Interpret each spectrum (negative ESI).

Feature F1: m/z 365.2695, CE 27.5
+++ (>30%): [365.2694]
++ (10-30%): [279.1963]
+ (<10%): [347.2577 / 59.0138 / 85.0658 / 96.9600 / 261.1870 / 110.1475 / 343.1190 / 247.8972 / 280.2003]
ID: Ion C22H37O4-, likely [M-H]- of C22H38O4; structure open. Estimated probability 0.97.
Ranked candidates for C22H38O4 [M-H]-: CCCCC(O)c1oc(CCCCCCCCCCC(=O)O)c(C)c1C (in silico) (9%); CC(C)=CCCC(C)(O)CCC1CCC(=O)C1CCCCCCC(=O)O (6%); none of these (85%)
Assigned peaks: 59.0138 = C2H3O2-; 85.0658 = C5H9O-; 261.1870 = C17H25O2- (C5H12O2 lost); 279.1963 = C17H27O3- (C5H10O lost); 365.2694 = C22H37O4- (precursor)

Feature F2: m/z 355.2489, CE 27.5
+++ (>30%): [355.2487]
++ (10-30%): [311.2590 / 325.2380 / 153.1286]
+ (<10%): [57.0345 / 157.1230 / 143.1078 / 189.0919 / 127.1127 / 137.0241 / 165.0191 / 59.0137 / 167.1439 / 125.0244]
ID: Ion C20H35O5-, likely [M-H]- of C20H36O5; structure open. Estimated probability 0.95.
Assigned peaks: 57.0345 = C3H5O-; 59.0137 = C2H3O2-; 125.0244 = C6H5O3-; 127.1127 = C8H15O-; 137.0241 = C7H5O3-; 143.1078 = C8H15O2-; 153.1286 = C10H17O-; 157.1230 = C9H17O2- (C11H18O3 lost); 167.1439 = C11H19O- (C9H16O4 lost); 189.0919 = C12H13O2- (C8H22O3 lost); 311.2590 = C19H35O3- (CO2 lost); 325.2380 = C19H33O4- (CH2O lost); 355.2487 = C20H35O5- (precursor)

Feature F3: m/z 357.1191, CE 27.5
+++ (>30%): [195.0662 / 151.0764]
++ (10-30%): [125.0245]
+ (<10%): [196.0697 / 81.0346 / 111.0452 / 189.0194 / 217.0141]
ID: Level 3: related to the [M-H]- ion of Phloracetophenone 4'-O-glucoside, CC(=O)c1c(O)cc(OC2OC(CO)C(O)C(O)C2O)cc1O, with +C2H4 (+28.0313 Da). So [M-H]- of C16H22O9. Treat the relationship as a lead only.
Assigned peaks: 81.0346 = C5H5O-; 111.0452 = C6H7O2-; 125.0245 = C6H5O3-; 151.0764 = C9H11O2-; 195.0662 = C10H11O4- (C6H10O5 lost)

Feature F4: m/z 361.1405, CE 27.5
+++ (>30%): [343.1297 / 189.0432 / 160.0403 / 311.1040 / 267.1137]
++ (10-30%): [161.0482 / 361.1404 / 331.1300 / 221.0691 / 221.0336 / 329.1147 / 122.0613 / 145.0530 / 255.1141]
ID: Ion formula C18H21N2O6-; adduct and structure open. Estimated probability 0.93.
Assigned peaks: 122.0613 = C7H8NO-; 145.0530 = C9H7NO-•; 160.0403 = C9H6NO2-; 161.0482 = C9H7NO2-•; 189.0432 = C10H7NO3-•; 221.0336 = C10H7NO5-•; 221.0691 = C11H11NO4-•; 255.1141 = C15H15N2O2- (C3H6O4 lost); 267.1137 = C16H15N2O2- (C2H6O4 lost); 311.1040 = C17H15N2O4- (CH6O2 lost); 329.1147 = C17H17N2O5- (CH4O lost); 331.1300 = C17H19N2O5- (CH2O lost); 343.1297 = C18H19N2O5- (H2O lost); 361.1404 = C18H21N2O6- (precursor)

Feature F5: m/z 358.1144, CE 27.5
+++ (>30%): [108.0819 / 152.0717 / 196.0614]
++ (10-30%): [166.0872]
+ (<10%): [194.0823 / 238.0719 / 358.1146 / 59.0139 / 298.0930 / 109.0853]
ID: Ion C15H20NO9-, likely [M-H]- of C15H21NO9; structure open. Estimated probability 0.98.
Assigned peaks: 59.0139 = C2H3O2-; 108.0819 = C7H10N-; 152.0717 = C8H10NO2-; 166.0872 = C9H12NO2- (C6H8O7 lost); 194.0823 = C10H12NO3- (C5H8O6 lost); 196.0614 = C9H10NO4- (C6H10O5 lost); 238.0719 = C11H12NO5- (C4H8O4 lost); 298.0930 = C13H16NO7- (C2H4O2 lost); 358.1146 = C15H20NO9- (precursor)

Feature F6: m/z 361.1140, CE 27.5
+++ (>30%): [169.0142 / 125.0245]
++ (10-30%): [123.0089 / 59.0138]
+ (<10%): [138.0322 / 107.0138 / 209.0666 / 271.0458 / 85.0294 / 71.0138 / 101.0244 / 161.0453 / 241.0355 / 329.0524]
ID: Ion formula C15H21O10-; adduct and structure open. Estimated probability 0.94.
Assigned peaks: 59.0138 = C2H3O2-; 71.0138 = C3H3O2-; 85.0294 = C4H5O2-; 101.0244 = C4H5O3-; 125.0245 = C6H5O3-; 161.0453 = C6H9O5-; 169.0142 = C7H5O5- (C8H16O5 lost); 209.0666 = C7H13O7- (C8H8O3 lost); 241.0355 = C10H9O7- (C5H12O3 lost); 271.0458 = C11H11O8- (C4H10O2 lost)

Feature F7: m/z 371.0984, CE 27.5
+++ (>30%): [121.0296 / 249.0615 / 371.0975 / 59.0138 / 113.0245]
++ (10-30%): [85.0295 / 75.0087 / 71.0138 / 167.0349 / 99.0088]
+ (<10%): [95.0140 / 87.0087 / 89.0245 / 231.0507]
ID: Level 2: 6-(3-benzoyloxy-2-hydroxypropoxy)-3,4,5-trihydroxyoxane-2-carboxylic acid | C16H20O10 | [M-H]- | O=C(OCC(O)COC1OC(C(=O)O)C(O)C(O)C1O)c1ccccc1 A positional isomer or stereoisomer could give the same spectrum. (Organooxygen compounds).
Assigned peaks: 59.0138 = C2H3O2-; 71.0138 = C3H3O2-; 75.0087 = C2H3O3-; 85.0295 = C4H5O2-; 87.0087 = C3H3O3-; 89.0245 = C3H5O3-; 95.0140 = C5H3O2-; 99.0088 = C4H3O3-; 113.0245 = C5H5O3-; 121.0296 = C7H5O2-; 231.0507 = C9H11O7- (C7H8O3 lost); 249.0615 = C9H13O8- (C7H6O2 lost); 371.0975 = C16H19O10- (precursor)

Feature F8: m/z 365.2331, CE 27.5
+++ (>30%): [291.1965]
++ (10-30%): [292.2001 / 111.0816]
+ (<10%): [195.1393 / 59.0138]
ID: Ion formula C21H33O5-; adduct and structure open. Likely class: Fatty Acyls. Estimated probability 1.00.
Assigned peaks: 59.0138 = C2H3O2-; 111.0816 = C7H11O-; 195.1393 = C12H19O2- (C9H14O3 lost); 291.1965 = C18H27O3- (C3H6O2 lost)

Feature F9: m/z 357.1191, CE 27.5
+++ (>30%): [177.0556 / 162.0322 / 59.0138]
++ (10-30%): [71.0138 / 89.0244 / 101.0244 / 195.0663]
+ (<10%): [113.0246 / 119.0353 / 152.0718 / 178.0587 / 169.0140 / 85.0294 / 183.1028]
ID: Ion C16H21O9-, likely [M-H]- of C16H22O9; structure open. Estimated probability 0.99.
Assigned peaks: 59.0138 = C2H3O2-; 71.0138 = C3H3O2-; 85.0294 = C4H5O2-; 89.0244 = C3H5O3-; 101.0244 = C4H5O3-; 113.0246 = C5H5O3-; 119.0353 = C4H7O4-; 162.0322 = C9H6O3-•; 169.0140 = C7H5O5- (C9H16O4 lost); 177.0556 = C10H9O3- (C6H12O6 lost); 183.1028 = C10H15O3- (C6H6O6 lost); 195.0663 = C10H11O4- (C6H10O5 lost)

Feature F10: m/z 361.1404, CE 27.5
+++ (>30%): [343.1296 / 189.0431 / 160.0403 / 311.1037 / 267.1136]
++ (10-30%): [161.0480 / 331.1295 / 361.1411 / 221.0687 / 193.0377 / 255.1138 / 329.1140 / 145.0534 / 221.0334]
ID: Ion formula C18H21N2O6-; adduct and structure open. Estimated probability 0.93.
Assigned peaks: 145.0534 = C9H7NO-•; 160.0403 = C9H6NO2-; 161.0480 = C9H7NO2-•; 189.0431 = C10H7NO3-•; 193.0377 = C9H7NO4-•; 221.0334 = C10H7NO5-•; 221.0687 = C11H11NO4-•; 255.1138 = C15H15N2O2- (C3H6O4 lost); 267.1136 = C16H15N2O2- (C2H6O4 lost); 311.1037 = C17H15N2O4- (CH6O2 lost); 329.1140 = C17H17N2O5- (CH4O lost); 331.1295 = C17H19N2O5- (CH2O lost); 343.1296 = C18H19N2O5- (H2O lost); 361.1411 = C18H21N2O6- (precursor)

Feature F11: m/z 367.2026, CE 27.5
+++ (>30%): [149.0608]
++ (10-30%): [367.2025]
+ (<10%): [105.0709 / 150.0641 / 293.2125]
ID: Methoxyfenozide, COc1cccc(C(=O)NN(C(=O)c2cc(C)cc(C)c2)C(C)(C)C)c1C; C22H28N2O3, [M-H]-. No standard was run. Estimated probability 0.91.
Ranked candidates for C22H28N2O3 [M-H]-: Methoxyfenozide, COc1cccc(C(=O)NN(C(=O)c2cc(C)cc(C)c2)C(C)(C)C)c1C (91%); none of these (9%)
Assigned peaks: 105.0709 = C8H9- (piece *c1cc(C)cc(C)c1); 149.0608 = C9H9O2- (piece *C(=O)c1cccc(OC)c1C); 367.2025 = C22H27N2O3- (precursor)

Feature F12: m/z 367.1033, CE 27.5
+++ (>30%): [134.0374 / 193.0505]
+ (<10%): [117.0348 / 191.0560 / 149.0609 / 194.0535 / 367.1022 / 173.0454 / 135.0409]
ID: Level 2: 3-O-Feruloylquinic acid | C17H20O9 | [M-H]- | COc1cc(C=CC(=O)OC2CC(O)(C(=O)O)CC(O)C2O)ccc1O. Compound class: Organic oxygen compounds / Organooxygen compounds.
Assigned peaks: 117.0348 = C8H5O-; 134.0374 = C8H6O2-•; 149.0609 = C9H9O2- (piece *C=Cc1ccc(O)c(OC)c1); 173.0454 = C7H9O5- (piece *C1CC(O)(C(=O)O)CC(O)C1O); 191.0560 = C7H11O6- quinate; 193.0505 = C10H9O4- (piece *OC(=O)C=Cc1ccc(O)c(OC)c1); 367.1022 = C17H19O9- (precursor)

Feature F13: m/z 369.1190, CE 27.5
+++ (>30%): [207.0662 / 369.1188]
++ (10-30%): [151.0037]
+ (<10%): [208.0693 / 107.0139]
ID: Ion C17H21O9-, likely [M-H]- of C17H22O9; structure open. Estimated probability 0.99.
Ranked candidates for C17H22O9 [M-H]-: CC1(C)CC(=O)c2c(O)cc(OC3OC(CO)C(O)C(O)C3O)cc2O1 (in silico) (18%); none of these (82%)
Assigned peaks: 207.0662 = C11H11O4- (C6H10O5 lost); 369.1188 = C17H21O9- (precursor)

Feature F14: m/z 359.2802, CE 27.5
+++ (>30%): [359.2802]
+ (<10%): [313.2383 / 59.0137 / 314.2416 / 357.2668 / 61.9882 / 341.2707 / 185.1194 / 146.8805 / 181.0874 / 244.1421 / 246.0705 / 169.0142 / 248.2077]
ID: Ion formula C20H39O5-; adduct and structure open. Estimated probability 0.98.
Assigned peaks: 59.0137 = C2H3O2-; 181.0874 = C10H13O3- (C10H26O2 lost); 185.1194 = C10H17O3- (C10H22O2 lost); 313.2383 = C18H33O4- (C2H6O lost); 341.2707 = C20H37O4- (H2O lost); 359.2802 = C20H39O5- (precursor)

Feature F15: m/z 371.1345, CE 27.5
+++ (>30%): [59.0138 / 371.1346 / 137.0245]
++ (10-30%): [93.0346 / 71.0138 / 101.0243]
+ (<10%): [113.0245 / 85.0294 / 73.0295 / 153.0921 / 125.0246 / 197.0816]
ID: Ion C17H23O9-, likely [M-H]- of C17H24O9; structure open. Estimated probability 0.98.
Assigned peaks: 59.0138 = C2H3O2-; 71.0138 = C3H3O2-; 73.0295 = C3H5O2-; 85.0294 = C4H5O2-; 93.0346 = C6H5O-; 101.0243 = C4H5O3-; 113.0245 = C5H5O3-; 125.0246 = C6H5O3-; 137.0245 = C7H5O3-; 153.0921 = C9H13O2-; 197.0816 = C10H13O4- (C7H10O5 lost); 371.1346 = C17H23O9- (precursor)

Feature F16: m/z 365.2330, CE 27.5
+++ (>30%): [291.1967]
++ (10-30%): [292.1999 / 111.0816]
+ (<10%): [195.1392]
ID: Ion formula C21H33O5-; adduct and structure open. Likely class: Fatty Acyls. Estimated probability 1.00.
Assigned peaks: 111.0816 = C7H11O-; 195.1392 = C12H19O2- (C9H14O3 lost); 291.1967 = C18H27O3- (C3H6O2 lost)

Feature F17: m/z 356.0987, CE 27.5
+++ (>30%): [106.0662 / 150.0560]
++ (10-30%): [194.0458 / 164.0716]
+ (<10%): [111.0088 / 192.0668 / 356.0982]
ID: Ion C15H18NO9-, likely [M-H]- of C15H19NO9; structure open. Likely class: Pyridines and derivatives. Estimated probability 0.98.
Assigned peaks: 106.0662 = C7H8N-; 111.0088 = C5H3O3-; 150.0560 = C8H8NO2-; 164.0716 = C9H10NO2- (C6H8O7 lost); 192.0668 = C10H10NO3- (C5H8O6 lost); 194.0458 = C9H8NO4- (C6H10O5 lost); 356.0982 = C15H18NO9- (precursor)

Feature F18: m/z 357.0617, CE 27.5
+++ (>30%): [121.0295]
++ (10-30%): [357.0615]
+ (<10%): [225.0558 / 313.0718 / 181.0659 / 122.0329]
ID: Ion C18H13O8-, likely [M-H]- of C18H14O8; structure open. Estimated probability 0.98.
Ranked candidates for C18H14O8 [M-H]-: 4-[2-(4-carboxybenzoyl)oxyethoxycarbonyl]benzoic acid, O=C(O)c1ccc(C(=O)OCCOC(=O)c2ccc(C(=O)O)cc2)cc1 (30%); 3-[2-(3-carboxybenzoyl)oxyethoxycarbonyl]benzoic acid, O=C(O)c1cccc(C(=O)OCCOC(=O)c2cccc(C(=O)O)c2)c1 (5%); none of these (65%)
Assigned peaks: 121.0295 = C7H5O2-; 181.0659 = C13H9O- (C5H4O7 lost); 225.0558 = C14H9O3- (C4H4O5 lost); 313.0718 = C17H13O6- (CO2 lost); 357.0615 = C18H13O8- (precursor)

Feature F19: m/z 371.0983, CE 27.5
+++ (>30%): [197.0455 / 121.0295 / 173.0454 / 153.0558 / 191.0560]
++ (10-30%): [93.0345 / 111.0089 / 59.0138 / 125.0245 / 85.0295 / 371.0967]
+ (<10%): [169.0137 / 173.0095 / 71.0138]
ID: Ion formula C16H19O10-; adduct and structure open. Likely class: Organooxygen compounds. Estimated probability 1.00.
Assigned peaks: 59.0138 = C2H3O2-; 71.0138 = C3H3O2-; 85.0295 = C4H5O2-; 93.0345 = C6H5O-; 111.0089 = C5H3O3-; 121.0295 = C7H5O2-; 125.0245 = C6H5O3-; 153.0558 = C8H9O3-; 169.0137 = C7H5O5-; 173.0095 = C6H5O6- (C10H14O4 lost); 173.0454 = C7H9O5- (C9H10O5 lost); 191.0560 = C7H11O6- (C9H8O4 lost); 197.0455 = C9H9O5- (C7H10O5 lost); 371.0967 = C16H19O10- (precursor)

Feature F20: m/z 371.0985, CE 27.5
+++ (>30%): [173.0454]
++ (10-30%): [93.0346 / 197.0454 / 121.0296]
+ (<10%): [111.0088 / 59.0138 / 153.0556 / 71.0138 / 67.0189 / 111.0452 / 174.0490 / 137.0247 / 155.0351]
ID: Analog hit: 4-P-Coumaroylquinic acid | O=C(C=Cc1ccc(O)cc1)OC1C(O)CC(O)(C(=O)O)CC1O | [M-H]- | delta +34.0055 | +H2O2. Formula C16H20O10, [M-H]-. Most simply two hydroxyls across a double bond, position undetermined. The link is tentative. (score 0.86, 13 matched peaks).
Assigned peaks: 59.0138 = C2H3O2-; 67.0189 = C4H3O-; 71.0138 = C3H3O2-; 93.0346 = C6H5O-; 111.0088 = C5H3O3-; 111.0452 = C6H7O2-; 137.0247 = C7H5O3-; 153.0556 = C8H9O3-; 155.0351 = C7H7O4-; 173.0454 = C7H9O5- (C9H10O5 lost); 197.0454 = C9H9O5- (C7H10O5 lost)

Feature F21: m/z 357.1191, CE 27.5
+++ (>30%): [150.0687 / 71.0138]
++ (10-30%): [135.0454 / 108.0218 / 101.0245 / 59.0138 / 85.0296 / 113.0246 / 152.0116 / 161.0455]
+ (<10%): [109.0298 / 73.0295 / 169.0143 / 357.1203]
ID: Ion C16H21O9-, likely [M-H]- of C16H22O9; structure open. Estimated probability 0.98.
Assigned peaks: 59.0138 = C2H3O2-; 71.0138 = C3H3O2-; 73.0295 = C3H5O2-; 85.0296 = C4H5O2-; 101.0245 = C4H5O3-; 108.0218 = C6H4O2-•; 109.0298 = C6H5O2-; 113.0246 = C5H5O3-; 135.0454 = C8H7O2-; 150.0687 = C9H10O2-•; 152.0116 = C7H4O4-•; 161.0455 = C6H9O5- (C10H12O4 lost); 169.0143 = C7H5O5- (C9H16O4 lost); 357.1203 = C16H21O9- (precursor)

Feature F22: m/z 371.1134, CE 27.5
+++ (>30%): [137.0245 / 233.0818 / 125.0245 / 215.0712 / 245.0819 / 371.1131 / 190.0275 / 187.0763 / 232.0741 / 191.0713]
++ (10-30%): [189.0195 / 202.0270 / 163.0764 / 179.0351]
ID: Ion C20H19O7-, likely [M-H]- of C20H20O7; structure open. Estimated probability 1.00.
Assigned peaks: 125.0245 = C6H5O3-; 137.0245 = C7H5O3-; 163.0764 = C10H11O2-; 179.0351 = C9H7O4- (C11H12O3 lost); 187.0763 = C12H11O2- (C8H8O5 lost); 190.0275 = C10H6O4-•; 191.0713 = C11H11O3- (C9H8O4 lost); 202.0270 = C11H6O4-•; 215.0712 = C13H11O3- (C7H8O4 lost); 232.0741 = C13H12O4-•; 233.0818 = C13H13O4- (C7H6O3 lost); 245.0819 = C14H13O4- (C6H6O3 lost); 371.1131 = C20H19O7- (precursor)

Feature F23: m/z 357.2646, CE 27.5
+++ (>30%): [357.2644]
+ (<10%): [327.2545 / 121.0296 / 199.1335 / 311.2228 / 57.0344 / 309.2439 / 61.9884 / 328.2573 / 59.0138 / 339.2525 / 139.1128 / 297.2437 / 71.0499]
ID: Ion formula C20H37O5-; adduct and structure open. Estimated probability 1.00.
Assigned peaks: 57.0344 = C3H5O-; 59.0138 = C2H3O2-; 71.0499 = C4H7O-; 121.0296 = C7H5O2-; 139.1128 = C9H15O-; 199.1335 = C11H19O3- (C9H18O2 lost); 297.2437 = C18H33O3- (C2H4O2 lost); 309.2439 = C19H33O3- (CH4O2 lost); 311.2228 = C18H31O4- (C2H6O lost); 327.2545 = C19H35O4- (CH2O lost); 357.2644 = C20H37O5- (precursor)

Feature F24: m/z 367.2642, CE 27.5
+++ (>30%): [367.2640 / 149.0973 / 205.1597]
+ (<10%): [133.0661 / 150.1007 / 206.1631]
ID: Ion C25H35O2-, likely [M-H]- of C25H36O2; structure open. Likely class: Benzene and substituted derivatives. Estimated probability 1.00.
Ranked candidates for C25H36O2 [M-H]-: CC(C)(C)CC(C)(C)c1ccc(O)c(Cc2cc(C(C)(C)C)ccc2O)c1 (in silico) (18%); CC(C)(C)c1cc(Cc2cccc(C(C)(C)C)c2O)c(O)c(C(C)(C)C)c1 (4%); CC(C)(C)c1ccc(O)c(Cc2cc(C(C)(C)C)cc(C(C)(C)C)c2O)c1 (in silico) (3%); none of these (75%)
Assigned peaks: 133.0661 = C9H9O-; 149.0973 = C10H13O-; 205.1597 = C14H21O- (C11H14O lost); 367.2640 = C25H35O2- (precursor)

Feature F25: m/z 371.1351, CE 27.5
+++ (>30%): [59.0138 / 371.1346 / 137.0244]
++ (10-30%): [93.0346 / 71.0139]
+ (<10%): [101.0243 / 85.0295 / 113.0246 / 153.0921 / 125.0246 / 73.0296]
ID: Ion C17H23O9-, likely [M-H]- of C17H24O9; structure open. Estimated probability 0.98.
Assigned peaks: 59.0138 = C2H3O2-; 71.0139 = C3H3O2-; 73.0296 = C3H5O2-; 85.0295 = C4H5O2-; 93.0346 = C6H5O-; 101.0243 = C4H5O3-; 113.0246 = C5H5O3-; 125.0246 = C6H5O3-; 137.0244 = C7H5O3-; 153.0921 = C9H13O2-; 371.1346 = C17H23O9- (precursor)

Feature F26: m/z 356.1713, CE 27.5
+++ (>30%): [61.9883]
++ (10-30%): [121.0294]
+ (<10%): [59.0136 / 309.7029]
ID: Ion formula C17H26NO7-; adduct and structure open. Estimated probability 0.98.
Assigned peaks: 59.0136 = C2H3O2-; 121.0294 = C7H5O2-

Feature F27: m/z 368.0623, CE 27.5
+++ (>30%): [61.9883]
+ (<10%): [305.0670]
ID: Level 4: C15H14NO10-.

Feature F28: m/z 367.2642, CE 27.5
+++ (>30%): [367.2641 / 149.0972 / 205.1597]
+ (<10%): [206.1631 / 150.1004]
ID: Ion C25H35O2-, likely [M-H]- of C25H36O2; structure open. Estimated probability 1.00.
Ranked candidates for C25H36O2 [M-H]-: CC(C)(C)CC(C)(C)c1ccc(O)c(Cc2cc(C(C)(C)C)ccc2O)c1 (in silico) (18%); CC(C)(C)c1cc(Cc2cccc(C(C)(C)C)c2O)c(O)c(C(C)(C)C)c1 (4%); CC(C)(C)c1ccc(O)c(Cc2cc(C(C)(C)C)cc(C(C)(C)C)c2O)c1 (in silico) (3%); none of these (75%)
Assigned peaks: 149.0972 = C10H13O-; 205.1597 = C14H21O- (C11H14O lost); 367.2641 = C25H35O2- (precursor)

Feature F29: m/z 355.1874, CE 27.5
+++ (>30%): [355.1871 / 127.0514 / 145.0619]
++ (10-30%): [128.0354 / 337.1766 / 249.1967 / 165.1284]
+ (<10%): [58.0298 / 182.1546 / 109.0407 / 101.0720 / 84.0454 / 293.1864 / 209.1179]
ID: Ion C17H27N2O6-, likely [M-H]- of C17H28N2O6; structure open. Estimated probability 1.00.
Assigned peaks: 58.0298 = C2H4NO-; 84.0454 = C4H6NO-; 101.0720 = C4H9N2O-; 109.0407 = C5H5N2O-; 127.0514 = C5H7N2O2-; 128.0354 = C5H6NO3-; 145.0619 = C5H9N2O3-; 165.1284 = C11H17O- (C6H10N2O5 lost); 182.1546 = C11H20NO- (C6H7NO5 lost); 209.1179 = C12H17O3- (C5H10N2O3 lost); 249.1967 = C15H25N2O- (C2H2O5 lost); 337.1766 = C17H25N2O5- (H2O lost); 355.1871 = C17H27N2O6- (precursor)

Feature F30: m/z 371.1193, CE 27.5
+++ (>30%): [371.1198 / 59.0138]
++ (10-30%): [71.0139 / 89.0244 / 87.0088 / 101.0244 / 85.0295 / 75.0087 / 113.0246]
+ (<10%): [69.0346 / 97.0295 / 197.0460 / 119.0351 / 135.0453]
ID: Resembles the [M-H]- spectrum of Palatinose (O=C(CO)C(O)C(O)C(O)COC1OC(CO)C(O)C(O)C1O, m/z 341.1089); the precursor differs by +CH2O. Likely C13H24O12, observed as [M-H]-. The link is tentative.
Assigned peaks: 59.0138 = C2H3O2-; 71.0139 = C3H3O2-; 85.0295 = C4H5O2-; 87.0088 = C3H3O3-; 89.0244 = C3H5O3-; 97.0295 = C5H5O2-; 101.0244 = C4H5O3-; 113.0246 = C5H5O3-; 119.0351 = C4H7O4-; 371.1198 = C13H23O12- (precursor)

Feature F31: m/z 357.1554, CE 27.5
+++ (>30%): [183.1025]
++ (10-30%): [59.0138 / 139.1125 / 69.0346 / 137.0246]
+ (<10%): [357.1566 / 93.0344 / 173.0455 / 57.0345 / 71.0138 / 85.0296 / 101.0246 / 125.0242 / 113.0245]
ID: Ion formula C17H25O8-; adduct and structure open. Estimated probability 1.00.
Assigned peaks: 57.0345 = C3H5O-; 59.0138 = C2H3O2-; 69.0346 = C4H5O-; 71.0138 = C3H3O2-; 85.0296 = C4H5O2-; 93.0344 = C6H5O-; 101.0246 = C4H5O3-; 113.0245 = C5H5O3-; 125.0242 = C6H5O3-; 137.0246 = C7H5O3-; 139.1125 = C9H15O-; 173.0455 = C7H9O5- (C10H16O3 lost); 183.1025 = C10H15O3- (C7H10O5 lost); 357.1566 = C17H25O8- (precursor)

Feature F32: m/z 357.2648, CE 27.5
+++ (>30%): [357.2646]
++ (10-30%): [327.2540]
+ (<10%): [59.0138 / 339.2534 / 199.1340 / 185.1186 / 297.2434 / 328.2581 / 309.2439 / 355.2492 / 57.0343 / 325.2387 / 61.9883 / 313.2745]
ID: Ion formula C20H37O5-; adduct and structure open. Likely class: Fatty Acyls. Estimated probability 1.00.
Assigned peaks: 57.0343 = C3H5O-; 59.0138 = C2H3O2-; 185.1186 = C10H17O3- (C10H20O2 lost); 199.1340 = C11H19O3- (C9H18O2 lost); 297.2434 = C18H33O3- (C2H4O2 lost); 309.2439 = C19H33O3- (CH4O2 lost); 313.2745 = C19H37O3- (CO2 lost); 325.2387 = C19H33O4- (CH4O lost); 327.2540 = C19H35O4- (CH2O lost); 339.2534 = C20H35O4- (H2O lost); 357.2646 = C20H37O5- (precursor)

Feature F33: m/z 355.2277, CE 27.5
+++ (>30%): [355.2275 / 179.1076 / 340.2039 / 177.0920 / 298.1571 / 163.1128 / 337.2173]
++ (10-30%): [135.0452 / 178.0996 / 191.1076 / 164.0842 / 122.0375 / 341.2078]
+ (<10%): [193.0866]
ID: Ion C23H31O3-, likely [M-H]- of C23H32O3; structure open. Estimated probability 0.99.
Assigned peaks: 122.0375 = C7H6O2-•; 135.0452 = C8H7O2-; 163.1128 = C11H15O- (C12H16O2 lost); 164.0842 = C10H12O2-•; 177.0920 = C11H13O2- (C12H18O lost); 178.0996 = C11H14O2-•; 179.1076 = C11H15O2- (C12H16O lost); 191.1076 = C12H15O2- (C11H16O lost); 193.0866 = C11H13O3- (C12H18 lost); 298.1571 = C19H22O3-•; 337.2173 = C23H29O2- (H2O lost); 340.2039 = C22H28O3-•; 355.2275 = C23H31O3- (precursor)

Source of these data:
Organism listed for the study: Calliandra haematocephala
Acquired on: Q Exactive
Title: Reference metabolome of Calliandra haematocephala, several tissues, redundant spectra removed
